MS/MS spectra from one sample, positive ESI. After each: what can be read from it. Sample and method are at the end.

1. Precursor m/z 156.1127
58.0649	43% "C3H8N+ loss of C4H6N2O"
72.0442	13% "C3H6NO+ loss of C4H8N2"
82.1136	13%
85.0756	22% "C4H9N2+ loss of C3H5NO"
88.0569	12%
101.9843	14%
111.0911	21% "C6H11N2+ loss of CH3NO"
156.1125	100% "precursor"
-> Composition C7H14N3O+; not identified further. Retention time: 3.1 min. Collision energy 35.

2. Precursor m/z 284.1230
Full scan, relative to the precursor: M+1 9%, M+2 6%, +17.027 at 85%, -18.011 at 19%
70.0647	20% "C4H8N+"
71.0219	5%
89.0593	10% "C4H9O2+ loss of C8H9N3O3"
128.0700	100% "C6H10NO2+ loss of C6H8N2O3"
156.0648	12% "C7H10NO3+ loss of C5H8N2O2"
199.1069	13% "C9H15N2O3+ loss of C3H3NO2"
227.1021	14% "C10H15N2O4+ loss of C2H3NO"
-> Ion C12H18N3O5+, likely [M+H]+ of C12H17N3O5; structure open. Retention time: 3.0 min. Collision energy 35.
Possible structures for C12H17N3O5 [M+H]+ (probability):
0.09 CC1NC(=O)C2CCCN2C(=O)COC(=O)CNC1=O (in silico)
0.04 Cyclopetide 2, O=C(O)CCC1N=C(O)C2CCCN2C(=O)CN=C1O
0.87 not listed

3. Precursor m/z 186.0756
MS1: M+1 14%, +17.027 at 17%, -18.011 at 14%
57.0696	7% "C4H9+ loss of C4H3NO4"
60.0441	73% "C2H6NO+ loss of C6H6O3"
69.0331	10% "C4H5O+ loss of C4H7NO3"
70.0649	4%
81.0330	6% "C5H5O+ loss of C3H7NO3"
97.0279	100% "C5H5O2+ loss of C3H7NO2"
109.0280	15% "C6H5O2+ loss of C2H7NO2"
127.0385	5% "C6H7O3+ loss of C2H5NO"
153.0024	3%
-> Composition C8H12NO4+; not identified further. Retention time: 2.9 min. Collision energy 35.

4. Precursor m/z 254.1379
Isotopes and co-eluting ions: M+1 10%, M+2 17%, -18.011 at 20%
70.0648	100% "C4H8N+ loss of C9H12O4"
81.0332	31% "C5H5O+ loss of C8H15NO3"
81.0694	21% "C6H9+ loss of C7H11NO4"
96.0439	18% "C5H6NO+ loss of C8H14O3"
98.0597	24% "C5H8NO+ loss of C8H12O3"
114.0545	30% "C5H8NO2+ loss of C8H12O2"
152.0703	17% "C8H10NO2+ loss of C5H10O2"
156.0650	50% "C7H10NO3+ loss of C6H10O"
236.1277	46% "C13H18NO3+ loss of H2O"
254.1374	28% "precursor"
-> Tentative composition C13H20NO4+. Retention time: 3.0 min. Collision energy 35.

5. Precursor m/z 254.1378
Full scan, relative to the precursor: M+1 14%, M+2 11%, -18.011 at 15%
70.0647	67% "C4H8N+ loss of C9H12O4"
81.0331	43% "C5H5O+ loss of C8H15NO3"
87.0435	45% "C4H7O2+ loss of C9H13NO2"
95.0851	38% "C7H11+ loss of C6H9NO4"
96.0439	48% "C5H6NO+ loss of C8H14O3"
98.0594	76% "C5H8NO+ loss of C8H12O3"
114.0543	44% "C5H8NO2+ loss of C8H12O2"
126.0542	36% "C6H8NO2+ loss of C7H12O2"
156.0648	100% "C7H10NO3+ loss of C6H10O"
236.1269	48% "C13H18NO3+ loss of H2O"
-> Composition C13H20NO4+; not identified further. Retention time: 3.0 min. Collision energy 35.

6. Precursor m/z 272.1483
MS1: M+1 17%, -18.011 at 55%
81.0331	27% "C5H5O+ loss of C8H17NO4"
95.0850	32% "C7H11+ loss of C6H11NO5"
96.0438	32% "C5H6NO+ loss of C8H16O4"
114.0544	100% "C5H8NO2+ loss of C8H14O3"
156.0648	71% "C7H10NO3+ loss of C6H12O2"
165.0904	26% "C10H13O2+ loss of C3H9NO3"
193.1214	30% "C12H17O2+ loss of CH5NO3"
218.1166	24% "C13H16NO2+ loss of 3 H2O"
236.1272	69% "C13H18NO3+ loss of 2 H2O"
254.1377	41% "C13H20NO4+ loss of H2O"
-> Composition C13H22NO5+; not identified further. Retention time: 2.9 min. Collision energy 35.

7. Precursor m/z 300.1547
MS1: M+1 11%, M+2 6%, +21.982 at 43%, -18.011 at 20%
70.0647	9% "C4H8N+"
72.0804	45% "C4H10N+"
89.0592	19% "C4H9O2+"
126.0543	14% "C6H8NO2+ loss of C7H14N2O3"
133.0852	12% "C6H13O3+ loss of C7H9N3O2"
141.0652	9% "C6H9N2O2+ loss of C7H13NO3"
144.0649	100% "C6H10NO3+ loss of C7H12N2O2"
172.0597	8% "C7H10NO4+ loss of C6H12N2O"
268.1283	9% "C12H18N3O4+ loss of CH4O"
283.1745	9%
-> Ion C13H22N3O5+, likely [M+H]+ of C13H21N3O5; structure open. Retention time: 3.0 min. Collision energy 35.

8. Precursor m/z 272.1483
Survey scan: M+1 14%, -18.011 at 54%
81.0331	33% "C5H5O+ loss of C8H17NO4"
95.0851	40% "C7H11+ loss of C6H11NO5"
96.0439	51% "C5H6NO+ loss of C8H16O4"
113.0955	30% "C7H13O+ loss of C6H9NO4"
114.0544	79% "C5H8NO2+ loss of C8H14O3"
156.0649	98% "C7H10NO3+ loss of C6H12O2"
193.1216	48% "C12H17O2+ loss of CH5NO3"
218.1168	36% "C13H16NO2+ loss of 3 H2O"
236.1272	100% "C13H18NO3+ loss of 2 H2O"
254.1378	66% "C13H20NO4+ loss of H2O"
-> Composition C13H22NO5+; not identified further. Retention time: 3.0 min. Collision energy 35.

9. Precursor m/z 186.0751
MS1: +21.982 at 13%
60.0441	64% "C2H6NO+ loss of C6H6O3"
69.0331	10% "C4H5O+ loss of C4H7NO3"
70.0648	6% "C4H8N+ loss of C4H4O4"
81.0331	9% "C5H5O+ loss of C3H7NO3"
97.0279	100% "C5H5O2+ loss of C3H7NO2"
98.0595	7% "C5H8NO+ loss of C3H4O3"
100.9179	5%
109.0279	14% "C6H5O2+ loss of C2H7NO2"
127.0383	6% "C6H7O3+ loss of C2H5NO"
149.8612	5%
-> Composition C8H12NO4+; not identified further. Retention time: 3.0 min. Collision energy 35.

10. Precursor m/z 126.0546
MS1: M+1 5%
53.0383	9% "C4H5+ loss of C2H3NO2"
54.0336	3% "C3H4N+ loss of C3H4O2"
55.0539	3% "C4H7+ loss of C2HNO2"
56.0492	6% "C3H6N+ loss of C3H2O2"
70.0648	4% "C4H8N+ loss of C2O2"
71.0124	7% "C3H3O2+ loss of C3H5N"
80.0491	5% "C5H6N+ loss of CH2O2"
81.0331	8% "C5H5O+ loss of CH3NO"
108.0438	3% "C6H6NO+ loss of H2O"
126.0544	100% "precursor"
-> Composition C6H8NO2+; not identified further. Retention time: 2.9 min. Collision energy 35.

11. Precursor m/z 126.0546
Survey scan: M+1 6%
53.0383	9% "C4H5+ loss of C2H3NO2"
54.0336	3% "C3H4N+ loss of C3H4O2"
56.0492	6% "C3H6N+ loss of C3H2O2"
70.0648	5% "C4H8N+ loss of C2O2"
71.0124	6% "C3H3O2+ loss of C3H5N"
80.0490	4% "C5H6N+ loss of CH2O2"
81.0331	6% "C5H5O+ loss of CH3NO"
98.0597	4% "C5H8NO+ loss of CO"
108.0439	5% "C6H6NO+ loss of H2O"
126.0544	100% "precursor"
-> Composition C6H8NO2+; not identified further. Retention time: 3.0 min. Collision energy 35.

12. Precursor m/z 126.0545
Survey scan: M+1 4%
53.0383	7% "C4H5+ loss of C2H3NO2"
55.0539	4% "C4H7+ loss of C2HNO2"
56.0492	7% "C3H6N+ loss of C3H2O2"
70.0648	13% "C4H8N+ loss of C2O2"
71.0124	8% "C3H3O2+ loss of C3H5N"
80.0491	4% "C5H6N+ loss of CH2O2"
81.0331	7% "C5H5O+ loss of CH3NO"
84.0804	3%
98.0596	6% "C5H8NO+ loss of CO"
126.0544	100% "precursor"
-> Composition C6H8NO2+; not identified further. Retention time: 3.0 min. Collision energy 35.

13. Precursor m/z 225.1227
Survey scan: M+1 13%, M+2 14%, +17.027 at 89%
70.0648	17% "C4H8N+ loss of C7H9NO3"
75.0521	12%
84.0440	100% "C4H6NO+ loss of C7H11NO2"
86.0960	74% "C5H12N+ loss of C6H5NO3"
145.9898	14%
155.8102	14%
197.1280	19% "C10H17N2O2+ loss of CO"
210.9637	15%
222.9413	13%
-> Composition C11H17N2O3+; not identified further. Retention time: 3.1 min. Collision energy 35.

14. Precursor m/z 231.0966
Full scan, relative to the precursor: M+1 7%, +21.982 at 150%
58.0648	4%
68.0491	44% "C4H6N+ loss of C5H9NO5"
86.0596	28% "C4H8NO+ loss of C5H7NO4"
114.0544	100% "C5H8NO2+ loss of C4H7NO3"
128.0701	6% "C6H10NO2+ loss of C3H5NO3"
142.0493	22% "C6H8NO3+ loss of C3H7NO2"
171.0759	4%
199.0708	3%
203.1015	6% "C8H15N2O4+ loss of CO"
-> Ion C9H15N2O5+, likely [M+H]+ of C9H14N2O5; structure open. Retention time: 2.9 min. Collision energy 35.
Possible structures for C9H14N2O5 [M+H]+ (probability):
0.15 COC(=O)CNC(=O)C1CC(O)CN1C=O (in silico)
0.03 CC(NC(=O)C1CC(O)CN1C=O)C(=O)O (in silico)
0.82 not listed

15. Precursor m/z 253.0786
68.8783	28%
73.0162	28%
98.9836	100%
108.9871	30%
125.0702	27% "C6H9N2O+ loss of C3H5NaO4"
127.9422	27%
154.0466	38% "C5H9NNaO3+ loss of C4H5NO2"
253.0783	33% "precursor"
-> Ion C9H14N2NaO5+, likely [M+Na]+ of C9H14N2O5; structure open. Class: Carboxylic acids and derivatives. Another ion of the same compound would help confirm this. Retention time: 3.0 min. Collision energy 35.

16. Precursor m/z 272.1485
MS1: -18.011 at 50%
81.0331	75% "C5H5O+ loss of C8H17NO4"
95.0851	72% "C7H11+ loss of C6H11NO5"
96.0439	47% "C5H6NO+ loss of C8H16O4"
113.0955	38% "C7H13O+ loss of C6H9NO4"
114.0545	95% "C5H8NO2+ loss of C8H14O3"
123.0800	42% "C8H11O+ loss of C5H11NO4"
156.0648	94% "C7H10NO3+ loss of C6H12O2"
193.1217	51% "C12H17O2+ loss of CH5NO3"
236.1275	100% "C13H18NO3+ loss of 2 H2O"
254.1378	49% "C13H20NO4+ loss of H2O"
-> Ion C13H22NO5+, likely [M+H]+ of C13H21NO5; structure open. Retention time: 2.9 min. Collision energy 35.

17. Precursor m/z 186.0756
57.0694	6% "C4H9+ loss of C4H3NO4"
60.0440	74% "C2H6NO+ loss of C6H6O3"
69.0331	16% "C4H5O+ loss of C4H7NO3"
70.0648	10% "C4H8N+ loss of C4H4O4"
97.0279	100% "C5H5O2+ loss of C3H7NO2"
98.0595	14% "C5H8NO+ loss of C3H4O3"
109.0278	14% "C6H5O2+ loss of C2H7NO2"
126.0656	15%
143.0807	6%
144.0647	15% "C6H10NO3+ loss of C2H2O"
-> Composition C8H12NO4+; not identified further. Retention time: 3.1 min. Collision energy 35.

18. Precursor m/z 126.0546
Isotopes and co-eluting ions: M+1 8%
53.0383	10% "C4H5+ loss of C2H3NO2"
54.0335	4% "C3H4N+ loss of C3H4O2"
56.0492	5% "C3H6N+ loss of C3H2O2"
70.0648	5% "C4H8N+ loss of C2O2"
71.0124	5% "C3H3O2+ loss of C3H5N"
80.0491	5% "C5H6N+ loss of CH2O2"
81.0331	5% "C5H5O+ loss of CH3NO"
98.0596	3% "C5H8NO+ loss of CO"
108.0439	8% "C6H6NO+ loss of H2O"
126.0544	100% "precursor"
-> Composition C6H8NO2+; not identified further. Retention time: 3.1 min. Collision energy 35.

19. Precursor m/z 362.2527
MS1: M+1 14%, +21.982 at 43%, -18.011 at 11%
67.0540	41% "C5H7+"
76.0389	87% "C2H6NO2+"
81.0696	72% "C6H9+"
95.0850	98% "C7H11+"
109.1009	42% "C8H13+"
123.1161	40% "C9H15+"
228.9566	36%
233.1893	56% "C16H25O+ loss of C2H11NO5"
251.1998	95% "C16H27O2+ loss of C2H9NO4"
326.2317	100% "C18H32NO4+ loss of 2 H2O"
-> Ion C18H36NO6+, likely [M+H]+ of C18H35NO6; structure open. Retention time: 3.0 min. Collision energy 35.
Possible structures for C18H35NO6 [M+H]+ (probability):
0.19 O=C(O)CNC(=O)CCCCCCCC(O)C(O)CCCCCCO (in silico)
0.81 not listed

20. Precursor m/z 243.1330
67.0539	9% "C5H7+ loss of C6H12N2O4"
70.0647	100% "C4H8N+ loss of C7H11NO4"
84.0439	65% "C4H6NO+ loss of C7H13NO3"
86.0959	67% "C5H12N+ loss of C6H7NO4"
113.0705	8% "C5H9N2O+ loss of C6H10O3"
116.0702	10% "C5H10NO2+ loss of C6H9NO2"
132.1013	22% "C6H14NO2+ loss of C5H5NO2"
141.0650	18% "C6H9N2O2+ loss of C5H10O2"
197.1278	32% "C10H17N2O2+ loss of CH2O2"
208.1369	9%
-> Composition C11H19N2O4+; not identified further. Retention time: 3.1 min. Collision energy 35.

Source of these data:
Source: Homo sapiens
Acquired on: Obitrap ID-X Tribrid
Run details: method: HILIC, positive ESI, metabolomics; time: 834 days post-mortem; clinical group: deceased body donor; material: tibial bone; decomposition stage: Skeletonised
Data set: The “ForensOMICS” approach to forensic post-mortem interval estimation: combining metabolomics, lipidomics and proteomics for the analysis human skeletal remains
